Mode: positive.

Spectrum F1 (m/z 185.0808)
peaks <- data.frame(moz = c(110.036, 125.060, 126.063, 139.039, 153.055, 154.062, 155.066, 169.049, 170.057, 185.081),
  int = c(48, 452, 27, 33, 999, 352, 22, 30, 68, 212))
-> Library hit: 3,4,5-Trimethoxyphenol; C9H12O4; [M+H]+; COc1cc(O)cc(OC)c1OC. Belongs to Benzenoids / Phenols. Eluted at 86 s.
Peak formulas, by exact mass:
185.081 C9H13O4+ precursor
154.062 C8H10O3+•
153.055 C8H9O3+
139.039 C7H7O3+
125.060 C7H9O2+

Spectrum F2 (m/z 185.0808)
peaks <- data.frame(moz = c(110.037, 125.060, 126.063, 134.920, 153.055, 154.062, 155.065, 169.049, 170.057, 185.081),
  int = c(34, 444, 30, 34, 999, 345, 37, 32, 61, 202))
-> [M+H]+, C9H12O4, c1c(O)cc(OC)c(OC)c1OC, 3,4,5-Trimethoxyphenol [level 2]. Compound class: Phenols. Eluted at 90 s.
Peak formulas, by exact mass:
185.081 C9H13O4+ precursor
154.062 C8H10O3+•
153.055 C8H9O3+
125.060 C7H9O2+

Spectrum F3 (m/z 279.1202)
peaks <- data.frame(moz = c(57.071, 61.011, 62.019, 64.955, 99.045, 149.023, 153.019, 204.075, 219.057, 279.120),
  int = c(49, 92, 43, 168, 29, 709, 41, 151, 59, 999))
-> No annotation. Eluted at 96 s.

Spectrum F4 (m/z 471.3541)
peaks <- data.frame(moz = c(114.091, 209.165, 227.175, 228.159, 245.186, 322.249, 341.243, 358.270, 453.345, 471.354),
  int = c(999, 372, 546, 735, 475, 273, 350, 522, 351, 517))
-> No confident match or formula. Eluted at 100 s.

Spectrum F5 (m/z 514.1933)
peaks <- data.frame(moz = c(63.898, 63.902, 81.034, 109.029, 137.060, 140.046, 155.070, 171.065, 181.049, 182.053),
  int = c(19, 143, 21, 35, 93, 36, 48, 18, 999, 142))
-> Not annotated. Eluted at 119 s.

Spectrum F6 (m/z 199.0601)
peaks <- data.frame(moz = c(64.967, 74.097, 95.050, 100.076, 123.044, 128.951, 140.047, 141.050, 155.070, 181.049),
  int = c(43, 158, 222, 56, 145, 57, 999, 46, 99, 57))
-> Putatively Syringic acid (C9H10O5, [M+H]+): COc1cc(C(=O)O)cc(OC)c1O. Class: Benzene and substituted derivatives. Eluted at 122 s.
Peak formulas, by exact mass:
181.049 C9H9O4+
155.070 C8H11O3+
140.047 C7H8O3+•
123.044 C7H7O2+
95.050 C6H7O+

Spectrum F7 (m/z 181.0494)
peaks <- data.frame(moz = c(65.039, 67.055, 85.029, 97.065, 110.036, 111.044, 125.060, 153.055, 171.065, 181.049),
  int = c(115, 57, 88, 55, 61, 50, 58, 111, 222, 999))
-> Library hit: Syringic acid; C9H10O5; [M+H-H2O]+; COc1cc(C(=O)O)cc(OC)c1O. (Benzene and substituted derivatives). Eluted at 141 s.
Peak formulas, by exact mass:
181.049 C9H9O4+ precursor
153.055 C8H9O3+
125.060 C7H9O2+
111.044 C6H7O2+
110.036 C6H6O2+•
97.065 C6H9O+
85.029 C4H5O2+
67.055 C5H7+
65.039 C5H5+

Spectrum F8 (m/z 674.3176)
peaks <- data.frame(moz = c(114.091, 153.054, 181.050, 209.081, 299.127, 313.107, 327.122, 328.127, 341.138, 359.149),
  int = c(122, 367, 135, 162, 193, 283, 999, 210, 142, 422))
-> Unassigned. Eluted at 165 s.

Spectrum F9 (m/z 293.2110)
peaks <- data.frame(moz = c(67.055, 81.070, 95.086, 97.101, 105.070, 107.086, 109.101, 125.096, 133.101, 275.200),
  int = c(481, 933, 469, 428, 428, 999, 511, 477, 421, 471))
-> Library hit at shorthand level: FA 18:3;O2 | C18H30O4 | [M+H-H2O]+. Belongs to fatty acid. Eluted at 198 s.
Peak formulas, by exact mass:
275.200 C18H27O2+
125.096 C8H13O+
109.101 C8H13+
107.086 C8H11+
105.070 C8H9+
97.101 C7H13+
95.086 C7H11+
81.070 C6H9+
67.055 C5H7+

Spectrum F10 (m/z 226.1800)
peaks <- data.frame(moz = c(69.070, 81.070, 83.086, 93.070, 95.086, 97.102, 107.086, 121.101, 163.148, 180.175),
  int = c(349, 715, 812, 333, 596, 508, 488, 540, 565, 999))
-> No confident match or formula. Eluted at 205 s.

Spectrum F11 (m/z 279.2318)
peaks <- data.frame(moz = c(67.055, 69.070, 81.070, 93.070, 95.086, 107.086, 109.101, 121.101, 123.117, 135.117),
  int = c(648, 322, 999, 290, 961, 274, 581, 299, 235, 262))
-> Unassigned. Eluted at 207 s.

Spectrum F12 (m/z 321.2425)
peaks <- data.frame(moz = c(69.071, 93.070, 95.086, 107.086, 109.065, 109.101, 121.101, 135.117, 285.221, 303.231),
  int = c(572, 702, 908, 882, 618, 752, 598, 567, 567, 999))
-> Level 3: C20H32O3 | [M+H]+ | 6-Oxocativic acid or isomer | C(C(=O)O)C(C)CCC1C(C)=CC(=O)C2C(C)(C)CCCC12C The spectrum does not separate it from CC1=C(CCC(C)CC(=O)O)C2(C)CCCC(C)(C)C2C(=O)C1. (Lipids and lipid-like molecules > Prenol lipids). Eluted at 211 s.
Peak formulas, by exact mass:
303.231 C20H31O2+
285.221 C20H29O+
109.101 C8H13+
109.065 C7H9O+
107.086 C8H11+
95.086 C7H11+
93.070 C7H9+

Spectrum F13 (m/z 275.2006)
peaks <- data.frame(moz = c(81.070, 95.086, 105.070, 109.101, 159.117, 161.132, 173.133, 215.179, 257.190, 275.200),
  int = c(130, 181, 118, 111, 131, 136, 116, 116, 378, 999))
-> [M+H]+ of C18H26O2. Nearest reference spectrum (5alpha)-Estrane-3,17-dione, C1C(=O)CCC2C1CCC1C2CCC2(C)C(=O)CCC12; the fit is partial, so an isomer is as likely. Ambiguous: Nandrolone (CC12CCC3C4CCC(=O)C=C4CCC3C1CCC2O) fits too. (Lipids and lipid-like molecules / Steroids and steroid derivatives). Eluted at 212 s.
Peak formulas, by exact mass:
275.200 C18H27O2+ precursor
257.190 C18H25O+
215.179 C16H23+
173.133 C13H17+
161.132 C12H17+
159.117 C12H15+
109.101 C8H13+
105.070 C8H9+
95.086 C7H11+
81.070 C6H9+

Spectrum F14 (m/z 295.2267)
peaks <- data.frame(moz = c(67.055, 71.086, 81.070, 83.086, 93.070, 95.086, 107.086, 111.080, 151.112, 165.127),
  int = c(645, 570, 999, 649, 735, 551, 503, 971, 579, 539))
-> [M+H]+ of FA 18:3;O, C18H30O3; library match, given at the level the spectrum supports. The places of the oxygens and of any double bond are not determined. (fatty acid). Eluted at 212 s.
Peak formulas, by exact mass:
165.127 C11H17O+
151.112 C10H15O+
107.086 C8H11+
95.086 C7H11+
93.070 C7H9+
83.086 C6H11+
81.070 C6H9+
71.086 C5H11+
67.055 C5H7+

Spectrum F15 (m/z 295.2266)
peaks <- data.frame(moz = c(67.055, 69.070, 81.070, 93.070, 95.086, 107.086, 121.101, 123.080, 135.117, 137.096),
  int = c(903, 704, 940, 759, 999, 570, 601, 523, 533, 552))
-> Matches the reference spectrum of FA 18:3;O: C18H30O3, ion [M+H]+. Only the carbons, unsaturation and extra oxygens of the chain are known. Class: fatty acid. Eluted at 219 s.
Peak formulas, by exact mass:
137.096 C9H13O+
123.080 C8H11O+
107.086 C8H11+
95.086 C7H11+
93.070 C7H9+
81.070 C6H9+
69.070 C5H9+
67.055 C5H7+

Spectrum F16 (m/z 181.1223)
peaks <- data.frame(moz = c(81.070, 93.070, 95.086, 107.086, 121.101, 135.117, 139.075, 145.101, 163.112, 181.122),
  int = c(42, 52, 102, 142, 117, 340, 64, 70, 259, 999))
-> Dihydroactinidiolide, C11H16O2, [M+H]+, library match (level 2). SMILES C1(C)(C)CCCC2(C)OC(=O)C=C12. (Organoheterocyclic compounds / Benzofurans). Eluted at 224 s.
Peak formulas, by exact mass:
181.122 C11H17O2+ precursor
163.112 C11H15O+
145.101 C11H13+
139.075 C8H11O2+
107.086 C8H11+
95.086 C7H11+
93.070 C7H9+
81.070 C6H9+

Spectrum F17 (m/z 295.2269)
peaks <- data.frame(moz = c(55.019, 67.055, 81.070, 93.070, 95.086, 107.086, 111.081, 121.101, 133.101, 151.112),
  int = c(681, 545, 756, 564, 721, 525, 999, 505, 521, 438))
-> Best formula C18H30O3 as [M+H]+; not identified further. Eluted at 233 s.
Peak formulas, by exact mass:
151.112 C10H15O+
111.081 C7H11O+
107.086 C8H11+
95.086 C7H11+
93.070 C7H9+
81.070 C6H9+
67.055 C5H7+
55.019 C3H3O+

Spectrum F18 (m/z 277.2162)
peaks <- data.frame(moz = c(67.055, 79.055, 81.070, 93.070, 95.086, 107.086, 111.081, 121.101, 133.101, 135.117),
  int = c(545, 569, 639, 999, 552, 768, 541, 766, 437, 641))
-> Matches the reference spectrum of FA 18:4: C18H28O2, ion [M+H]+. (fatty acid). Eluted at 233 s.
Peak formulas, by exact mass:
111.081 C7H11O+
107.086 C8H11+
95.086 C7H11+
93.070 C7H9+
81.070 C6H9+
79.055 C6H7+
67.055 C5H7+

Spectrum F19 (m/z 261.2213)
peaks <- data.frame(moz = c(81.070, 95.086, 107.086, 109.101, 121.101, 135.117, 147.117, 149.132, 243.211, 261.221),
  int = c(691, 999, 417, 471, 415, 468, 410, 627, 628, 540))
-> Lipid FA 18:3 (C18H30O2, [M+H-H2O]+), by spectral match. Double-bond position and branching are not determined. Compound class: fatty acid. Eluted at 235 s.
Peak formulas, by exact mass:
261.221 C18H29O+ precursor
243.211 C18H27+
149.132 C11H17+
109.101 C8H13+
107.086 C8H11+
95.086 C7H11+
81.070 C6H9+

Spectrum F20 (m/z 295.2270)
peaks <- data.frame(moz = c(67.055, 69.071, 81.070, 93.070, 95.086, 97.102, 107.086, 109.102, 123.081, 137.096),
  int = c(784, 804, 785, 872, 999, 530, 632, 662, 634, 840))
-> [M+H]+ of FA 18:3;O, C18H30O3; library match, given at the level the spectrum supports. The places of the oxygens and of any double bond are not determined. Class: fatty acid. Eluted at 237 s.
Peak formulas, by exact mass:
137.096 C9H13O+
123.081 C8H11O+
109.102 C8H13+
107.086 C8H11+
97.102 C7H13+
95.086 C7H11+
93.070 C7H9+
81.070 C6H9+
69.071 C5H9+
67.055 C5H7+

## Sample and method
Organism: Euphorbiaceae
MS platform: Q-Exactive Plus
Study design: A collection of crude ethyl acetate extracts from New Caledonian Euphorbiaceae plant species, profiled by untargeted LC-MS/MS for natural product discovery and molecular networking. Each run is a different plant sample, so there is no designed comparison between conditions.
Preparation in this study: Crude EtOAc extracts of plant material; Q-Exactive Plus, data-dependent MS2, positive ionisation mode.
Method: Q-Exactive Plus, ddMS2, positive mode
Setting: New Caledonia
Material: plant crude extract
Extract: ethyl acetate
Study: New Caledonian Euphorbiaceae part1
